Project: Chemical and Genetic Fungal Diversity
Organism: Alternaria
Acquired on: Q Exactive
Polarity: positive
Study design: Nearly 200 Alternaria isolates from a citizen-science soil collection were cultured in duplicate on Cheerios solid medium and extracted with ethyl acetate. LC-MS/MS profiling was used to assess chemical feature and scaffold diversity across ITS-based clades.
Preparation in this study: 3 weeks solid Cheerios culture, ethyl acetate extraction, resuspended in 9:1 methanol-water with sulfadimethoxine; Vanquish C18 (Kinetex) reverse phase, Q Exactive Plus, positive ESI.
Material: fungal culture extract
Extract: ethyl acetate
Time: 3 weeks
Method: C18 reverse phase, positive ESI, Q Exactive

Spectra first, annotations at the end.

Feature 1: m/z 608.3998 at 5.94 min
194.1170;100 "C11H16NO2+", 453.3056;75 "C23H41N4O5+", 481.3004;73 "C24H41N4O6+", 114.0546;58 "C5H8NO2+", 608.3997;43 "C31H54N5O7+ (precursor)", 157.0967;39 "C7H13N2O2+"
58.0652;22 "C3H8N+", 100.1117;19 "C6H14N+", 213.1590;16 "C11H21N2O2+", 271.1645;15 "C13H23N2O4+", 175.1071;14 "C7H15N2O3+", 368.2535;14 "C19H34N3O4+"
340.2218;13 "C17H30N3O4+", 212.1273;12 "C11H18NO3+", 86.0597;11 "C4H8NO+", 454.3084;11, 482.3035;11, 283.1642;6 "C14H23N2O4+"
255.1694;6 "C13H23N2O3+", 182.1170;6 "C10H16NO2+", 195.1206;6, 224.1637;6 "C13H22NO2+", 166.1220;5 "C10H16NO+", 186.1119;5 "C9H16NO3+"
184.1327;4 "C10H18NO2+", 70.0650;4, 69.0697;3, 368.2146;3
Feature 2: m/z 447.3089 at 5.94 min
269.1892;100 "C19H25O+", 85.0645;75 "C5H9O+", 113.0593;73 "C6H9O2+", 429.2978;58 "C27H41O4+", 411.2875;38 "C27H39O3+", 447.3081;34 "C27H43O5+ (precursor)"
302.1376;34, 320.1480;28, 284.1273;23, 299.2359;18 "C21H31O+", 67.0542;18 "C5H7+", 300.1218;15
318.1325;15, 95.0488;15 "C6H7O+", 159.1163;14 "C12H15+", 371.2568;14 "C24H35O3+", 321.1516;13, 303.1410;13
393.2763;12 "C27H37O2+", 174.0545;12, 95.0852;11 "C7H11+", 270.1926;11, 266.1169;11, 286.1873;11
429.0915;10, 267.1736;10, 283.2046;10 "C20H27O+", 430.3022;9
Feature 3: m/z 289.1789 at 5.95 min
289.1791;100 "C18H25O3+ (precursor)", 71.0854;98 "C5H11+", 99.0801;97 "C6H11O+", 191.1061;92 "C12H15O2+", 175.0748;48 "C11H11O2+", 137.0593;41 "C8H9O2+"
107.0488;30 "C7H7O+", 173.0956;26 "C12H13O+", 109.0645;24 "C7H9O+", 147.0800;20 "C10H11O+", 271.1687;14 "C18H23O2+", 149.0957;12 "C10H13O+"
133.0644;9 "C9H9O+", 131.0852;6 "C10H11+", 145.1008;6 "C11H13+", 192.1095;6, 95.0489;5 "C6H7O+", 193.1218;5 "C12H17O2+"
141.0906;5 "C8H13O2+", 105.0696;5 "C8H9+", 81.0697;5 "C6H9+", 271.0590;4, 119.0852;4, 129.0695;3
205.1216;3, 243.1736;3, 137.0954;3, 81.0333;3
Feature 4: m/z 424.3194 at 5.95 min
424.3201;100 "C28H42NO2+ (precursor)", 406.3092;56 "C28H40NO+", 407.3122;11, 281.1765;7 "C19H23NO+•", 266.1532;5 "C18H20NO+", 282.1839;5 "C19H24NO+"
69.0681;4, 228.1374;3 "C15H18NO+", 226.1217;2 "C15H16NO+", 184.1114;2, 368.2934;2, 69.0724;2
280.1689;2, 120.0418;2, 81.0678;2, 83.0834;2, 95.0833;2, 107.0830;1
109.0987;1, 283.1651;1, 188.1062;1, 240.1373;1, 173.0955;1, 380.2927;1
227.1261;1, 265.1583;1, 121.0985;1, 123.1142;1
Feature 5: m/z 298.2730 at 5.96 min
280.2626;100 "C18H34NO+", 81.0697;30 "C6H9+", 95.0853;27 "C7H11+", 67.0542;18 "C5H7+", 109.1009;15 "C8H13+", 69.0698;14 "C5H9+"
71.0854;13 "C5H11+", 83.0853;13 "C6H11+", 99.0802;12, 281.2663;11, 121.1009;11, 279.2309;11
97.1010;9 "C7H13+", 93.0697;9 "C7H9+", 250.2522;9 "C17H32N+", 107.0852;8 "C8H11+", 135.1164;8 "C10H15+", 123.1165;8 "C9H15+"
147.1164;8 "C11H15+", 133.1008;7 "C10H13+", 55.0545;7 "C4H7+", 280.2351;7, 113.0958;7, 119.0852;6 "C9H11+"
57.0701;6 "C4H9+", 79.0540;6 "C6H7+", 91.0540;5 "C7H7+", 105.0696;5 "C8H9+"
Feature 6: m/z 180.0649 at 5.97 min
120.0441;100 "C7H6NO+", 134.0597;50 "C8H8NO+", 132.0440;47 "C8H6NO+", 162.0544;41 "C9H8NO2+", 180.0648;17 "C9H10NO3+ (precursor)", 138.0546;16 "C7H8NO2+"
56.9649;9, 121.0644;6 "C8H9O+", 121.1008;5, 121.0475;5, 119.0852;5, 133.1008;5
81.0696;5 "C6H9+", 138.0908;5, 93.0696;5 "C7H9+", 124.0390;4 "C6H6NO2+", 95.0853;4, 163.0746;4
105.0697;4, 94.0648;3, 135.0801;3, 107.0853;3, 135.0634;3, 97.9910;3
79.0541;3, 91.0539;3, 95.0488;3, 67.0542;3
Feature 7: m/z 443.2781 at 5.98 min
283.1685;100 "C19H23O2+", 425.2668;27 "C27H37O4+", 443.2781;23 "C27H39O5+ (precursor)", 367.2255;19 "C24H31O3+", 113.0594;17 "C6H9O2+", 85.0646;16 "C5H9O+"
284.1718;12, 189.0906;9 "C12H13O2+", 95.0489;8 "C6H7O+", 95.0853;6 "C7H11+", 67.0542;6 "C5H7+", 137.0594;6 "C8H9O2+"
265.1583;5 "C19H21O+", 107.0853;5 "C8H11+", 426.2711;5, 131.0852;4 "C10H11+", 407.2560;4, 81.0697;3
93.0697;3, 145.1008;3, 368.2295;3, 313.2154;3, 109.0645;3, 55.0181;3
255.1736;3, 177.0905;3, 133.1009;2, 109.1009;2
Feature 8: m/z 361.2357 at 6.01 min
109.1009;100 "C8H13+", 123.0436;92 "C7H7O2+", 189.1633;84 "C14H21+", 95.0489;80 "C6H7O+", 343.2254;64 "C22H31O3+", 187.1476;53 "C14H19+"
145.1008;50 "C11H13+", 147.1164;48 "C11H15+", 155.0699;46 "C8H11O3+", 119.0852;43 "C9H11+", 311.1993;42 "C21H27O2+", 133.1008;38 "C10H13+"
95.0852;37 "C7H11+", 301.2146;37 "C20H29O2+", 81.0697;35 "C6H9+", 283.2046;35 "C20H27O+", 107.0853;34 "C8H11+", 121.1008;30
329.2097;30 "C21H29O3+", 105.0696;29 "C8H9+", 361.2340;28 "C22H33O4+ (precursor)", 293.1884;28 "C21H25O+", 69.0698;26 "C5H9+", 125.0593;26 "C7H9O2+"
67.0542;25 "C5H7+", 157.1005;23 "C12H13+", 201.1270;22 "C14H17O+", 159.1164;22 "C12H15+"
Feature 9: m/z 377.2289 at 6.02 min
149.0593;100 "C9H9O2+", 317.2076;50 "C18H30NaO3+", 150.0626;15, 62.0601;14, 105.0332;10 "C7H5O+", 377.2297;6 "C20H34NaO5+ (precursor)"
318.2108;6, 322.2728;5, 81.0697;3, 299.1970;3, 201.1631;3, 95.0853;3
67.0542;2, 118.0495;2, 83.0853;2, 69.0698;2, 109.1010;2, 159.1164;2
145.1008;2, 187.1477;1, 93.0697;1, 107.0852;1, 147.1164;1, 121.1009;1
133.1008;1, 277.2156;1, 340.2838;1, 119.0852;1
Feature 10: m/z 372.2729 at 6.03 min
277.2154;100 "C18H29O2+", 81.0697;32 "C6H9+", 181.0490;28 "C9H9O4+", 83.0853;25 "C6H11+", 109.1009;24 "C8H13+", 95.0853;23 "C7H11+"
175.0961;22 "C8H15O4+", 67.0542;22 "C5H7+", 259.2050;19 "C18H27O+", 121.1009;17, 161.1321;16 "C12H17+", 135.1164;16 "C10H15+"
149.1322;14 "C11H17+", 151.1115;14 "C10H15O+", 107.0853;13 "C8H11+", 133.1008;12 "C10H13+", 99.0802;12 "C6H11O+", 147.1165;12 "C11H15+"
111.0801;11 "C7H11O+", 123.1164;11 "C9H15+", 278.2185;11, 105.0696;10 "C8H9+", 356.2103;10, 71.0854;10 "C5H11+"
119.0852;9 "C9H11+", 69.0698;8 "C5H9+", 145.1008;8 "C11H13+", 55.0544;8 "C4H7+"
Feature 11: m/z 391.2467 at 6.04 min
123.0437;100 "C7H7O2+", 149.0229;41 "C8H5O3+", 331.2254;33 "C21H31O3+", 391.2483;33 "C23H35O5+ (precursor)", 81.0697;32 "C6H9+", 109.1009;26 "C8H13+"
203.1062;24 "C13H15O2+", 95.0853;23 "C7H11+", 313.2151;22 "C21H29O2+", 119.0853;19 "C9H11+", 175.1112;17 "C12H15O+", 107.0852;15 "C8H11+"
209.1894;14 "C14H25O+", 99.0802;14 "C6H11O+", 85.0646;13 "C5H9O+", 207.1738;13 "C14H23O+", 121.1009;11, 185.0957;11 "C13H13O+"
133.1008;11 "C10H13+", 189.1633;11 "C14H21+", 233.1530;11 "C15H21O2+", 225.1268;9, 295.2043;9 "C21H27O+", 285.2201;9 "C20H29O+"
157.1007;9 "C12H13+", 349.2362;8 "C21H33O4+", 205.1217;8 "C13H17O2+", 93.0697;8 "C7H9+"
Feature 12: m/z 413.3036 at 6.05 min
253.1943;100 "C19H25+", 205.0466;73, 271.2048;66 "C19H27O+", 85.0645;49 "C5H9O+", 413.3037;48 "C27H41O3+ (precursor)", 113.0593;29 "C6H9O2+"
395.2919;19 "C27H39O2+", 67.0541;13 "C5H7+", 159.1163;13 "C12H15+", 254.1978;12, 143.0852;12 "C11H11+", 283.2407;11 "C21H31+"
120.0440;11, 173.1319;10 "C13H17+", 145.1007;10 "C11H13+", 281.2254;10 "C21H29+", 161.1320;9 "C12H17+", 272.2083;9
157.1007;9 "C12H13+", 95.0853;9 "C7H11+", 377.2833;9 "C27H37O+", 396.3060;9, 171.1162;9 "C13H15+", 147.1163;8 "C11H15+"
107.0852;8 "C8H11+", 81.0697;8 "C6H9+", 119.0852;8 "C9H11+", 105.0695;8 "C8H9+"
Feature 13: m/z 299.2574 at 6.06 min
57.0700;100 "C4H9+", 83.0853;95 "C6H11+", 97.1009;92 "C7H13+", 69.0698;88 "C5H9+", 95.0853;82 "C7H11+", 81.0697;74 "C6H9+"
299.2570;62 "C18H35O3+ (precursor)", 109.1009;59 "C8H13+", 85.1009;46 "C6H13+", 111.1165;45 "C8H15+", 113.0957;43 "C7H13O+", 127.1114;43 "C8H15O+"
67.0542;40 "C5H7+", 245.2257;38 "C18H29+", 263.2362;34 "C18H31O+", 71.0854;34 "C5H11+", 121.1008;32, 123.1165;31 "C9H15+"
55.0544;26 "C4H7+", 147.1164;24 "C11H15+", 161.1321;24 "C12H17+", 133.1008;23 "C10H13+", 135.1164;22 "C10H15+", 253.2518;21 "C17H33O+"
72.0442;20, 93.0696;20 "C7H9+", 107.0853;18 "C8H11+", 137.1321;18 "C10H17+"
Feature 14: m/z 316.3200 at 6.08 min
316.3199;100 "C19H42NO2+ (precursor)", 106.0860;28, 72.0442;15, 88.0754;11, 57.0700;8 "C4H9+", 71.0854;7 "C5H11+"
85.1009;4 "C6H13+", 70.0650;4, 60.0445;2, 95.0853;1 "C7H11+", 102.0912;1, 81.0696;1
69.0698;1, 160.0750;1, 83.0853;1, 97.1010;1, 58.0289;1, 275.0710;1
298.2731;1, 298.3098;1, 67.0542;1, 109.1010;1, 123.1168;1, 90.0546;1
139.0387;1, 190.0855;1, 147.1162;1, 280.2628;1
Feature 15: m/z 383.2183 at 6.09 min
383.2178;100 "C22H32NaO4+ (precursor)", 229.1557;43 "C14H22NaO+", 193.0467;31 "C8H10NaO4+", 177.0517;15 "C8H10NaO3+", 243.1712;12 "C15H24NaO+", 109.1009;5 "C8H13+"
95.0853;5 "C7H11+", 188.0549;5, 81.0697;4 "C6H9+", 67.0542;4 "C5H7+", 230.1590;3, 170.0442;3
133.1009;3 "C10H13+", 159.1168;2 "C12H15+", 119.0850;2 "C9H11+", 93.0696;2 "C7H9+", 107.0853;2 "C8H11+", 121.1010;2
163.0364;2 "C7H8NaO3+", 185.1320;2 "C14H17+", 145.1010;2 "C11H13+", 135.1166;2 "C10H15+", 69.0697;2 "C5H9+", 105.0697;2 "C8H9+"
366.2069;2, 123.1166;2, 241.1579;2, 83.0853;2
Feature 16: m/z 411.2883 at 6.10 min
269.1892;100 "C19H25O+", 85.0645;62 "C5H9O+", 113.0593;37 "C6H9O2+", 411.2878;25 "C27H39O3+ (precursor)", 270.1926;14, 67.0542;14 "C5H7+"
393.2773;13 "C27H37O2+", 251.1786;13 "C19H23+", 297.2203;13 "C21H29O+", 159.1163;11 "C12H15+", 299.2358;10 "C21H31O+", 145.1007;9 "C11H13+"
199.1476;8 "C15H19+", 281.2252;6 "C21H29+", 95.0852;6 "C7H11+", 211.1474;5 "C16H19+", 57.0700;5 "C4H9+", 353.2462;5 "C24H33O2+"
71.0490;5 "C4H7O+", 131.0699;5 "C6H11O3+", 95.0489;5 "C6H7O+", 147.1163;5 "C11H15+", 173.1320;4 "C13H17+", 123.0800;4 "C8H11O+"
119.0852;4 "C9H11+", 121.1008;4, 133.1008;4 "C10H13+", 81.0697;4 "C6H9+"
Feature 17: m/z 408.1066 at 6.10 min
390.0958;100 "C22H16NO6+", 372.0853;30 "C22H14NO5+", 346.1058;23 "C21H16NO4+", 344.0905;23 "C21H14NO4+", 391.0991;17, 347.2181;12
119.0852;10 "C9H11+", 408.1062;10 "C22H18NO7+ (precursor)", 316.0954;9 "C20H14NO3+", 345.0969;9, 328.0957;7 "C21H14NO3+", 329.0668;7
364.1164;7 "C21H18NO5+", 301.0724;6, 189.1633;6, 133.1008;6, 373.0891;5, 95.0852;5
109.1009;5, 87.0438;5 "C4H7O2+", 331.0824;5, 81.0697;5 "C6H9+", 313.0721;5, 249.1841;5
107.0852;4 "C8H11+", 329.2097;4, 147.1164;4, 334.1058;4 "C20H16NO4+"
Feature 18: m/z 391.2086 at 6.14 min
149.0229;100 "C8H5O3+", 391.2068;79 "C20H32NaO6+ (precursor)", 331.1873;48 "C18H28NaO4+", 123.0436;21 "C7H7O2+", 71.0854;16 "C5H11+", 81.0697;13 "C6H9+"
57.0700;13 "C4H9+", 167.0334;12 "C8H7O4+", 95.0852;11 "C7H11+", 109.1009;9 "C8H13+", 332.1904;8, 373.1264;8
119.0853;8 "C9H11+", 107.0852;8 "C8H11+", 121.1008;7, 93.0695;6 "C7H9+", 331.2249;6, 147.1164;6 "C11H15+"
69.0698;6 "C5H9+", 150.0262;6, 133.1009;5 "C10H13+", 95.0488;5 "C6H7O+", 135.1164;5 "C10H15+", 203.1061;5 "C13H15O2+"
145.1007;5 "C11H13+", 175.1110;5 "C12H15O+", 157.1007;5 "C12H13+", 313.2151;4
Feature 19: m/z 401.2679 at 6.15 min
95.0853;100 "C7H11+", 81.0697;67 "C6H9+", 109.1009;63 "C8H13+", 107.0852;56 "C8H11+", 121.1008;53, 133.1008;52 "C10H13+"
93.0696;50 "C7H9+", 401.2699;45 "C25H37O4+ (precursor)", 159.1163;43 "C12H15+", 119.0853;42 "C9H11+", 145.1008;39 "C11H13+", 105.0696;38 "C8H9+"
201.1632;34 "C15H21+", 197.0439;32, 147.1164;32 "C11H15+", 123.0800;31 "C8H11O+", 161.1321;31 "C12H17+", 173.1319;30 "C13H17+"
188.0547;30, 135.1165;30 "C10H15+", 383.2572;27 "C25H35O3+", 365.2461;26 "C25H33O2+", 67.0541;25 "C5H7+", 151.0749;23 "C9H11O2+"
157.1007;23 "C12H13+", 152.0338;23, 231.2103;23 "C17H27+", 179.0334;22 "C9H7O4+"
Feature 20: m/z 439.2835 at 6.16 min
219.1009;100 "C13H15O3+", 149.1320;96 "C11H17+", 215.1788;72 "C16H23+", 107.0852;31 "C8H11+", 247.1318;29 "C15H19O3+", 275.1269;26 "C16H19O4+"
439.2834;25 "C28H39O4+ (precursor)", 123.1164;25 "C9H15+", 121.1008;24, 275.1996;22 "C18H27O2+", 81.0697;19 "C6H9+", 145.1008;19 "C11H13+"
95.0853;19 "C7H11+", 111.0802;18 "C7H11O+", 421.2728;17 "C28H37O3+", 139.0750;17 "C8H11O2+", 119.0852;17 "C9H11+", 69.0698;16 "C5H9+"
109.1009;16 "C8H13+", 93.0696;16 "C7H9+", 221.1893;15 "C15H25O+", 159.1162;14 "C12H15+", 133.1008;14 "C10H13+", 210.0367;14
209.0800;13 "C11H13O4+", 83.0853;13 "C6H11+", 173.1319;12 "C13H17+", 97.0646;12 "C6H9O+"
Feature 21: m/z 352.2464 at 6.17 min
352.2482;100 "C20H34NO4+ (precursor)", 292.2261;43 "C18H30NO2+", 81.0697;31 "C6H9+", 293.2086;29, 310.2368;26 "C18H32NO3+", 95.0852;23 "C7H11+"
93.0696;21 "C7H9+", 121.1008;19, 275.1995;18 "C18H27O2+", 107.0852;18 "C8H11+", 83.0852;17 "C6H11+", 67.0542;16 "C5H7+"
140.1429;15 "C9H18N+", 135.1164;15 "C10H15+", 97.1009;14 "C7H13+", 137.0593;14 "C8H9O2+", 179.1425;14 "C12H19O+", 109.1009;13 "C8H13+"
105.0696;13 "C8H9+", 109.0645;13 "C7H9O+", 125.0958;13 "C8H13O+", 334.2370;13 "C20H32NO3+", 71.0854;12 "C5H11+", 119.0852;12 "C9H11+"
163.1111;12 "C11H15O+", 99.0801;11 "C6H11O+", 133.1009;11 "C10H13+", 55.0544;10 "C4H7+"
Feature 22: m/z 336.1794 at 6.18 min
162.0544;100 "C9H8NO2+", 222.0754;27 "C11H12NO4+", 258.1481;22 "C16H20NO2+", 204.0650;20 "C11H10NO3+", 192.0262;13, 81.0697;13 "C6H9+"
276.1587;11 "C16H22NO3+", 95.0852;11 "C7H11+", 180.0650;10 "C9H10NO3+", 67.0542;10 "C5H7+", 318.1692;9 "C18H24NO4+", 118.0648;8 "C8H8N+"
69.0698;8 "C5H9+", 240.1375;8 "C16H18NO+", 132.0440;7 "C8H6NO+", 109.1009;6 "C8H13+", 134.0598;6 "C8H8NO+", 93.0696;6 "C7H9+"
99.0801;5 "C6H11O+", 55.0544;5 "C4H7+", 83.0853;5 "C6H11+", 163.0578;5, 121.1009;5, 71.0854;5 "C5H11+"
107.0852;5 "C8H11+", 105.0696;4 "C8H9+", 137.0593;4 "C8H9O2+", 133.1008;4

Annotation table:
1 (608.3998): Likely formula C31H53N5O7 ([M+H]+, ion C31H54N5O7+). Class: Peptidomimetics. Estimated probability 1.00.
Ranked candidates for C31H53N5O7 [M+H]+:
- CCC(C)C1NC(=O)C2CCCN2C(=O)C(C(C)CC)OC(=O)CCNC(=O)C(C)N(C)C(=O)C(C(C)CC)N(C)C1=O 7%
- CCC(C)C1N=C(O)C2CCCN2C(=O)C(CC(C)C)OC(=O)CCN=C(O)C(C)N(C)C(=O)C(C(C)CC)N(C)C1=O 6%
- not listed 87%
2 (447.3089): Composition C27H43O5+; not identified further.
3 (289.1789): Composition C18H25O3+; not identified further.
4 (424.3194): Precursor ion composition C28H42NO2+; no structure assigned.
5 (298.2730): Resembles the [M+H]+ spectrum of SPB 17:1;O2 (m/z 286.2741); the precursor differs by +C. (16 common, 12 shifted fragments) Formula C18H35NO2, [M+H]+. The scaffold is a hypothesis.
6 (180.0649): Likely formula C9H9NO3 ([M+H]+, ion C9H10NO3+).
Ranked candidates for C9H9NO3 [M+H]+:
- N-Acetylanthranilic acid, CC(=O)Nc1ccccc1C(=O)O 31%
- 1-(3-hydroxy-3H-2,1-benzoxazol-1-yl)ethanone, CC(=O)N1OC(O)c2ccccc21 7%
- not listed 62%
7 (443.2781): Composition C27H39O5+; not identified further. Estimated probability 1.00.
8 (361.2357): Precursor ion composition C22H33O4+; no structure assigned.
9 (377.2289): Likely formula C20H34O5 ([M+Na]+, ion C20H34NaO5+). Estimated probability 0.93.
10 (372.2729): Composition C20H38NO5+; not identified further. Estimated probability 0.98.
11 (391.2467): Likely formula C23H34O5 ([M+H]+, ion C23H35O5+). Estimated probability 0.80.
12 (413.3036): Composition C27H41O3+; not identified further. Estimated probability 1.00.
13 (299.2574): Composition C18H35O3+; not identified further.
14 (316.3200): Composition C19H42NO2+; not identified further. Estimated probability 1.00.
15 (383.2183): Likely formula C22H32O4 ([M+Na]+, ion C22H32NaO4+). Estimated probability 0.94.
16 (411.2883): Composition C27H39O3+; not identified further. Estimated probability 1.00.
17 (408.1066): Likely formula C22H17NO7 ([M+H]+, ion C22H18NO7+).
18 (391.2086): Likely formula C20H32O6 ([M+Na]+, ion C20H32NaO6+). Estimated probability 0.91.
19 (401.2679): Composition C25H37O4+; not identified further. Estimated probability 1.00.
20 (439.2835): Composition C28H39O4+; not identified further.
21 (352.2464): Composition C20H34NO4+; not identified further. Estimated probability 0.99.
22 (336.1794): Composition C18H26NO5+; not identified further. Estimated probability 0.95.
